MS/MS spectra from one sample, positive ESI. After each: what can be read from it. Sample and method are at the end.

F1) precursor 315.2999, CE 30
158.155 1.00 [C9H20NO+]
71.086 0.05 [C5H11+]
57.071 0.04 [C4H9+]
145.050 0.04
69.071 0.04
159.157 0.03
135.116 0.03
111.044 0.03
85.102 0.03
95.086 0.02
Annotation: Ion formula C18H39N2O2+; adduct and structure open. Confidence 0.98. Elutes at 768 s.

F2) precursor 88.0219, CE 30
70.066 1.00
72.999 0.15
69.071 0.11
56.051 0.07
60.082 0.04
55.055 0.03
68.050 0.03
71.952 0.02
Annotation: No annotation. Elutes at 775 s.

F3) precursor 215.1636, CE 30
95.086 1.00 [C7H11+]
141.001 0.94
158.027 0.54
81.071 0.50 [C6H9+]
151.149 0.49 [C11H19+ (loss of CH2O2 + H2O)]
215.166 0.40 [C12H23O3+ precursor]
83.086 0.32 [C6H11+]
57.071 0.29 [C4H9+]
109.101 0.28 [C8H13+]
69.071 0.26 [C5H9+]
Annotation: Likely formula C12H22O3 ([M+H]+, ion C12H23O3+). Confidence 0.99. Elutes at 780 s.

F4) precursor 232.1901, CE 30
215.165 1.00 [C12H23O3+ (loss of NH3)]
232.191 0.95 [C12H26NO3+ precursor]
174.129 0.87
151.149 0.67 [C11H19+ (loss of CH7NO3)]
95.086 0.67 [C7H11+]
83.086 0.52 [C6H11+]
69.071 0.45 [C5H9+]
109.102 0.36 [C8H13+]
139.113 0.36 [C9H15O+ (loss of C3H11NO2)]
169.160 0.34 [C11H21O+ (loss of CH5NO2)]
Annotation: Ion formula C12H26NO3+; adduct and structure open. Confidence 0.96. Elutes at 784 s.

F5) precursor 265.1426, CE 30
149.059 1.00 [C9H9O2+]
219.138 0.71 [C14H19O2+ (loss of CH2O2)]
247.134 0.54 [C15H19O3+ (loss of H2O)]
100.076 0.47
135.080 0.14 [C9H11O+]
95.086 0.11 [C7H11+]
83.049 0.11 [C5H7O+]
177.129 0.10 [C12H17O+ (loss of C3H4O3)]
109.101 0.10 [C8H13+]
234.855 0.08
Annotation: Likely formula C15H20O4 ([M+H]+, ion C15H21O4+). Confidence 0.94. Elutes at 784 s.

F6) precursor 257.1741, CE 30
175.149 1.00 [C13H19+ (loss of CH6O4)]
257.176 1.00 [C14H25O4+ precursor]
193.159 0.63 [C13H21O+ (loss of CH2O2 + H2O)]
95.086 0.50 [C7H11+]
221.154 0.49 [C14H21O2+ (loss of 2 H2O)]
226.180 0.49
137.096 0.44 [C9H13O+]
119.086 0.41 [C9H11+]
109.101 0.38 [C8H13+]
223.063 0.35
Annotation: Ion formula C14H25O4+; adduct and structure open. Confidence 1.00. Elutes at 794 s.

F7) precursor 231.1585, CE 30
149.133 1.00 [C11H17+ (loss of CH6O4)]
167.144 0.49 [C11H19O+ (loss of CH2O2 + H2O)]
231.158 0.31 [C12H23O4+ precursor]
83.086 0.28 [C6H11+]
195.137 0.28
95.086 0.21 [C7H11+]
81.071 0.20 [C6H9+]
69.071 0.19 [C5H9+]
97.065 0.18 [C6H9O+]
57.071 0.16 [C4H9+]
Annotation: Neutral formula C12H22O4 ([M+H]+); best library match Dodecanedioic acid, SMILES O=C(O)CCCCCCCCCCC(=O)O. Chain, branch and double-bond positions are not determined. Elutes at 798 s.

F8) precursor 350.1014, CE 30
332.092 1.00 [C20H14NO4+ (loss of H2O)]
333.074 0.85
334.081 0.09
350.105 0.09 [C20H16NO5+ precursor]
170.074 0.07
214.062 0.04
229.049 0.03
289.085 0.02
Annotation: Likely formula C20H15NO5 ([M+H]+, ion C20H16NO5+). Class: Benzene and substituted derivatives. Confidence 0.94. Elutes at 799 s.
Chance of each structure for C20H15NO5 [M+H]+: NC(=O)c1ccc(Oc2ccc(Oc3ccc(C(=O)O)cc3)cc2)cc1 (in silico) (0.15); none of these (0.85)

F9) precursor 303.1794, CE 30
115.039 1.00 [C5H7O3+]
153.128 0.95 [C10H17O+]
135.117 0.55 [C10H15+]
87.045 0.40 [C4H7O2+]
97.065 0.20 [C6H9O+]
95.086 0.18 [C7H11+]
69.071 0.18 [C5H9+]
111.118 0.15 [C8H15+]
81.071 0.14 [C6H9+]
107.086 0.11 [C8H11+]
Annotation: Likely formula C15H26O6 ([M+H]+, ion C15H27O6+). Confidence 0.97. Elutes at 801 s.

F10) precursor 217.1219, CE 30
217.124 1.00 [C14H17O2+ precursor]
135.080 0.17 [C9H11O+ (loss of C5H6O)]
189.092 0.13 [C12H13O2+ (loss of C2H4)]
95.050 0.09 [C6H7O+]
161.096 0.07 [C11H13O+ (loss of C3H4O)]
199.111 0.06
125.097 0.05 [C8H13O+ (loss of C6H4O)]
147.080 0.05 [C10H11O+ (loss of C4H6O)]
97.102 0.04 [C7H13+]
173.082 0.04
Annotation: Ion formula C14H17O2+; adduct and structure open. Confidence 0.97. Elutes at 810 s.
Chance of each structure for C14H16O2 [M+H]+: 4-(4-ethoxyphenyl)cyclohex-3-en-1-one, CCOc1ccc(C2=CCC(=O)CC2)cc1 (0.19); none of these (0.81)

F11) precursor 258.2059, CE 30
240.197 1.00 [C14H26NO2+ (loss of H2O)]
194.192 0.29 [C13H24N+ (loss of CH2O2 + H2O)]
95.086 0.14 [C7H11+]
177.165 0.13 [C13H21+ (loss of CH7NO3)]
226.179 0.11
81.070 0.09 [C6H9+]
223.063 0.09
121.102 0.08 [C9H13+]
195.176 0.08 [C13H23O+ (loss of CH5NO2)]
212.202 0.07 [C13H26NO+ (loss of CH2O2)]
Annotation: Likely formula C14H27NO3 ([M+H]+, ion C14H28NO3+). Class: Fatty Acyls. Confidence 0.96. Elutes at 823 s.
Chance of each structure for C14H27NO3 [M+H]+: 14-amino-14-oxotetradecanoic acid, NC(=O)CCCCCCCCCCCCC(=O)O (in silico) (0.12); 14-amino-7-oxotetradecanoic acid, NCCCCCCCC(=O)CCCCCC(=O)O (0.06); none of these (0.82)

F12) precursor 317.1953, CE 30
111.044 1.00 [C6H7O2+]
129.055 0.67 [C6H9O3+]
101.060 0.65 [C5H9O2+]
153.128 0.63 [C10H17O+]
135.117 0.45 [C10H15+]
147.065 0.15 [C6H11O4+]
171.139 0.13 [C10H19O2+]
69.071 0.11 [C5H9+]
83.050 0.10 [C5H7O+]
97.065 0.10 [C6H9O+]
Annotation: Likely formula C16H28O6 ([M+H]+, ion C16H29O6+). Confidence 0.96. Elutes at 828 s.

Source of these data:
Organism: Homo sapiens
MS platform: Agilent 6545 QTOF
Sample: extract: 80% methanol; material: breast cancer cells; genotype: KDM2B knockdown (shKDM2B); strain: MDA-MB-231; chromatography: Reversed phase; Agilent InfityLab Poroshell 120 SB-C18 (100 x 2.1mm, 2.7um)
Dataset: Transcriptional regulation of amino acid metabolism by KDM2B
